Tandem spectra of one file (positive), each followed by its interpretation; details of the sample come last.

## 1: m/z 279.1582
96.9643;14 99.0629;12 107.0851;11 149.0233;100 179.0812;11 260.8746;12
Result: Likely formula C16H22O4 ([M+H]+, ion C16H23O4+). Class: Benzene and substituted derivatives. Estimated probability 0.92. RT 63.7 min.
Possible structures for C16H22O4 [M+H]+ (probability): Octyl hydrogen phthalate, CCCCCCCCOC(=O)c1ccccc1C(=O)O, p=0.32 | Dibutyl phthalate, CCCCOC(=O)c1ccccc1C(=O)OCCCC, p=0.06 | Diisobutyl phthalate, CC(C)COC(=O)c1ccccc1C(=O)OCC(C)C, p=0.05 | something else, p=0.57
Peak formulas, by exact mass: 149.0233 = C8H5O3+ | 107.0851 = C8H11+

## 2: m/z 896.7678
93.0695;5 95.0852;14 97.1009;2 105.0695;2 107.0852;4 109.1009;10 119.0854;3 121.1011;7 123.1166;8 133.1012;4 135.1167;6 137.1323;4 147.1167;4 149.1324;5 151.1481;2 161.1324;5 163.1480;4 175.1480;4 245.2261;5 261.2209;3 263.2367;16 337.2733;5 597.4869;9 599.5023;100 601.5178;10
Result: Level 3: TG 54:6 | C57H98O6 | [M+NH4]+. Sum composition; the individual chains are not resolved. RT 69.3 min.
Peak formulas, by exact mass: 601.5178 = C39H69O4+ | 599.5023 = C39H67O4+ | 597.4869 = C39H65O4+ | 337.2733 = C21H37O3+ | 263.2367 = C18H31O+ | 245.2261 = C18H29+ | 175.1480 = C13H19+ | 163.1480 = C12H19+ | 161.1324 = C12H17+ | 149.1324 = C11H17+ | 135.1167 = C10H15+ | 133.1012 = C10H13+ | 123.1166 = C9H15+ | 121.1011 = C9H13+ | 109.1009 = C8H13+ | 107.0852 = C8H11+ | 95.0852 = C7H11+ | 93.0695 = C7H9+

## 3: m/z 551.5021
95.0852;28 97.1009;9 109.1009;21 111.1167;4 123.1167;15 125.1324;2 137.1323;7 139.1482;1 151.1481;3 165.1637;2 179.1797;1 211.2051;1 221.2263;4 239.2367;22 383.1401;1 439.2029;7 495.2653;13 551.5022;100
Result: Composition C35H67O4+; not identified further. Class: Glycerolipids. Estimated probability 1.00. RT 60.9 min.
Peak formulas, by exact mass: 551.5022 = C35H67O4+ (precursor) | 239.2367 = C16H31O+ | 221.2263 = C16H29+ | 165.1637 = C12H21+ | 151.1481 = C11H19+ | 137.1323 = C10H17+ | 125.1324 = C9H17+ | 123.1167 = C9H15+ | 111.1167 = C8H15+ | 109.1009 = C8H13+ | 97.1009 = C7H13+ | 95.0852 = C7H11+

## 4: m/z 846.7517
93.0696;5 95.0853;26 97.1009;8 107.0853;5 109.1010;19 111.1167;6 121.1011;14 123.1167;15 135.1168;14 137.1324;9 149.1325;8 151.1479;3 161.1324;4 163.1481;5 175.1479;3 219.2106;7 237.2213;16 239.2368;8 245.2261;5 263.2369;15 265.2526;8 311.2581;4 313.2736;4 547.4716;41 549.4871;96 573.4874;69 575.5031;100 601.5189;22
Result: Level 3: TG 50:3 | C53H96O6 | [M+NH4]+. RT 69.8 min.
Peak formulas, by exact mass: 601.5189 = C39H69O4+ | 575.5031 = C37H67O4+ | 573.4874 = C37H65O4+ | 549.4871 = C35H65O4+ | 547.4716 = C35H63O4+ | 313.2736 = C19H37O3+ | 311.2581 = C19H35O3+ | 265.2526 = C18H33O+ | 263.2369 = C18H31O+ | 245.2261 = C18H29+ | 239.2368 = C16H31O+ | 237.2213 = C16H29O+ | 219.2106 = C16H27+ | 163.1481 = C12H19+ | 149.1325 = C11H17+ | 137.1324 = C10H17+ | 135.1168 = C10H15+ | 123.1167 = C9H15+ | 121.1011 = C9H13+ | 111.1167 = C8H15+ | 109.1010 = C8H13+ | 107.0853 = C8H11+ | 97.1009 = C7H13+ | 95.0853 = C7H11+ | 93.0696 = C7H9+

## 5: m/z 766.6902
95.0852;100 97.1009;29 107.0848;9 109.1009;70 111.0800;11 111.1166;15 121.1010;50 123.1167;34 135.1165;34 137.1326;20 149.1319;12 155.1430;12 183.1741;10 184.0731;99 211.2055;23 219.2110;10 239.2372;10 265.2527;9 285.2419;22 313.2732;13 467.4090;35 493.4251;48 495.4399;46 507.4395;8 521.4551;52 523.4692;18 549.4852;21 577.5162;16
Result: Lipid: TG 44:1 (C47H88O6, [M+NH4]+). RT 68.6 min.
Peak formulas, by exact mass: 577.5162 = C37H69O4+ | 549.4852 = C35H65O4+ | 523.4692 = C33H63O4+ | 521.4551 = C33H61O4+ | 507.4395 = C32H59O4+ | 495.4399 = C31H59O4+ | 493.4251 = C31H57O4+ | 467.4090 = C29H55O4+ | 313.2732 = C19H37O3+ | 285.2419 = C17H33O3+ | 265.2527 = C18H33O+ | 239.2372 = C16H31O+ | 219.2110 = C16H27+ | 211.2055 = C14H27O+ | 183.1741 = C12H23O+ | 155.1430 = C10H19O+ | 149.1319 = C11H17+ | 137.1326 = C10H17+ | 135.1165 = C10H15+ | 123.1167 = C9H15+ | 121.1010 = C9H13+ | 111.1166 = C8H15+ | 111.0800 = C7H11O+ | 109.1009 = C8H13+ | 107.0848 = C8H11+ | 97.1009 = C7H13+ | 95.0852 = C7H11+

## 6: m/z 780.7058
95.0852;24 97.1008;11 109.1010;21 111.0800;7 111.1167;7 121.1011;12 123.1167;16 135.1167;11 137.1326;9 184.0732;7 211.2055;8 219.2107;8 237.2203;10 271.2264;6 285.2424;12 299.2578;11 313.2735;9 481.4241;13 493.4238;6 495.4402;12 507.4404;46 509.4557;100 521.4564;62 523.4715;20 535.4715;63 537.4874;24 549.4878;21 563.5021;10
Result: triacylglycerol; TG 45:1; C48H90O6; [M+NH4]+. RT 69.0 min.
Peak formulas, by exact mass: 563.5021 = C36H67O4+ | 549.4878 = C35H65O4+ | 537.4874 = C34H65O4+ | 535.4715 = C34H63O4+ | 523.4715 = C33H63O4+ | 521.4564 = C33H61O4+ | 509.4557 = C32H61O4+ | 507.4404 = C32H59O4+ | 495.4402 = C31H59O4+ | 493.4238 = C31H57O4+ | 481.4241 = C30H57O4+ | 313.2735 = C19H37O3+ | 299.2578 = C18H35O3+ | 285.2424 = C17H33O3+ | 271.2264 = C16H31O3+ | 237.2203 = C16H29O+ | 219.2107 = C16H27+ | 211.2055 = C14H27O+ | 137.1326 = C10H17+ | 135.1167 = C10H15+ | 123.1167 = C9H15+ | 121.1011 = C9H13+ | 111.1167 = C8H15+ | 111.0800 = C7H11O+ | 109.1010 = C8H13+ | 97.1008 = C7H13+ | 95.0852 = C7H11+

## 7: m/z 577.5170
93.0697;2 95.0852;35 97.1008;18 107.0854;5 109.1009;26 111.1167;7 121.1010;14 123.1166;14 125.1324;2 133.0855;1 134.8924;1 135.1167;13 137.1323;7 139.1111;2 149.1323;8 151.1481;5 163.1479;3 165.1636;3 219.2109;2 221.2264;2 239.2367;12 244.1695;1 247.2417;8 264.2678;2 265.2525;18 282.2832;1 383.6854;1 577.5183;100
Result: Composition C37H69O4+; not identified further. Class: Glycerolipids. Estimated probability 1.00. RT 61.3 min.
Peak formulas, by exact mass: 577.5183 = C37H69O4+ (precursor) | 265.2525 = C18H33O+ | 247.2417 = C18H31+ | 239.2367 = C16H31O+ | 221.2264 = C16H29+ | 219.2109 = C16H27+ | 165.1636 = C12H21+ | 163.1479 = C12H19+ | 151.1481 = C11H19+ | 149.1323 = C11H17+ | 139.1111 = C9H15O+ | 137.1323 = C10H17+ | 135.1167 = C10H15+ | 125.1324 = C9H17+ | 123.1166 = C9H15+ | 121.1010 = C9H13+ | 111.1167 = C8H15+ | 109.1009 = C8H13+ | 107.0854 = C8H11+ | 97.1008 = C7H13+ | 95.0852 = C7H11+ | 93.0697 = C7H9+

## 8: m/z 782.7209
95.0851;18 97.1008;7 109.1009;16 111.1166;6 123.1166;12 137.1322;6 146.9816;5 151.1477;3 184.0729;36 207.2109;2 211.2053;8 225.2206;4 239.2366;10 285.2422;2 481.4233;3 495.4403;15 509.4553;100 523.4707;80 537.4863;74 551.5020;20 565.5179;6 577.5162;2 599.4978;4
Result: Level 3: TG 45:0 | C48H92O6 | [M+NH4]+. Sum composition; the individual chains are not resolved. RT 69.8 min.
Peak formulas, by exact mass: 565.5179 = C36H69O4+ | 551.5020 = C35H67O4+ | 537.4863 = C34H65O4+ | 523.4707 = C33H63O4+ | 509.4553 = C32H61O4+ | 495.4403 = C31H59O4+ | 239.2366 = C16H31O+ | 225.2206 = C15H29O+ | 211.2053 = C14H27O+ | 137.1322 = C10H17+ | 123.1166 = C9H15+ | 111.1166 = C8H15+ | 109.1009 = C8H13+ | 97.1008 = C7H13+ | 95.0851 = C7H11+

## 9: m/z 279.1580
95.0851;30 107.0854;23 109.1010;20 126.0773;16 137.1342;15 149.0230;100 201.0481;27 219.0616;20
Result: Likely formula C16H22O4 ([M+H]+, ion C16H23O4+). Estimated probability 0.93. RT 69.1 min.
Possible structures for C16H22O4 [M+H]+ (probability): Dibutyl phthalate, CCCCOC(=O)c1ccccc1C(=O)OCCCC, p=0.28 | Octyl hydrogen phthalate, CCCCCCCCOC(=O)c1ccccc1C(=O)O, p=0.07 | Diisobutyl phthalate, CC(C)COC(=O)c1ccccc1C(=O)OCC(C)C, p=0.06 | MEHP, CCCCC(CC)COC(=O)c1ccccc1C(=O)O, p=0.04 | something else, p=0.55
Peak formulas, by exact mass: 149.0230 = C8H5O3+ | 109.1010 = C8H13+ | 107.0854 = C8H11+ | 95.0851 = C7H11+

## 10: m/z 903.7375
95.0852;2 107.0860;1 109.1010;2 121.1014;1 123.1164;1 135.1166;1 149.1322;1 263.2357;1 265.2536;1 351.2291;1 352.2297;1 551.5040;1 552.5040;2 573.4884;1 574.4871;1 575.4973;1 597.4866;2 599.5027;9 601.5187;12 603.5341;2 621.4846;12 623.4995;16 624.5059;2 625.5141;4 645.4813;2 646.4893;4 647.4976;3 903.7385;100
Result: Likely formula C57H100O6 ([M+Na]+, ion C57H100NaO6+). Estimated probability 0.93. RT 70.1 min.
Peak formulas, by exact mass: 903.7385 = C57H100NaO6+ (precursor) | 647.4976 = C41H68NaO4+ | 646.4893 = C41H67NaO4+• | 645.4813 = C41H66NaO4+ | 625.5141 = C39H70NaO4+ | 575.4973 = C35H68NaO4+ | 573.4884 = C37H65O4+ | 551.5040 = C35H67O4+ | 351.2291 = C22H32NaO2+ | 263.2357 = C18H31O+ | 135.1166 = C10H15+ | 123.1164 = C9H15+ | 121.1014 = C9H13+ | 109.1010 = C8H13+ | 95.0852 = C7H11+

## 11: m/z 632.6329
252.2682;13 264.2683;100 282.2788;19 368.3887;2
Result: Lipid: Cer 18:1;O2/24:0 (C42H83NO3, [M+H-H2O]+). Double-bond positions are not determined. RT 65.5 min.
Peak formulas, by exact mass: 282.2788 = C18H36NO+ | 264.2683 = C18H34N+ | 252.2682 = C17H34N+

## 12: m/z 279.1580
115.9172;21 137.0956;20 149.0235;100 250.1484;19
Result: Likely formula C16H22O4 ([M+H]+, ion C16H23O4+). Class: Benzene and substituted derivatives. Estimated probability 0.90. RT 65.9 min.
Possible structures for C16H22O4 [M+H]+ (probability): Dibutyl phthalate, CCCCOC(=O)c1ccccc1C(=O)OCCCC, p=0.30 | Diisobutyl phthalate, CC(C)COC(=O)c1ccccc1C(=O)OCC(C)C, p=0.06 | Octyl hydrogen phthalate, CCCCCCCCOC(=O)c1ccccc1C(=O)O, p=0.05 | something else, p=0.59
Peak formulas, by exact mass: 149.0235 = C8H5O3+ | 137.0956 = C9H13O+

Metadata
Species: Papio anubis
Mass spectrometer: LTQ Orbitrap Velos (Thermo Scientific)
Preparation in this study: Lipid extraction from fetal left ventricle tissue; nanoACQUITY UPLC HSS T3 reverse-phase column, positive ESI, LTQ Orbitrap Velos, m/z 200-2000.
Material: fetal cardiac tissue
Dataset: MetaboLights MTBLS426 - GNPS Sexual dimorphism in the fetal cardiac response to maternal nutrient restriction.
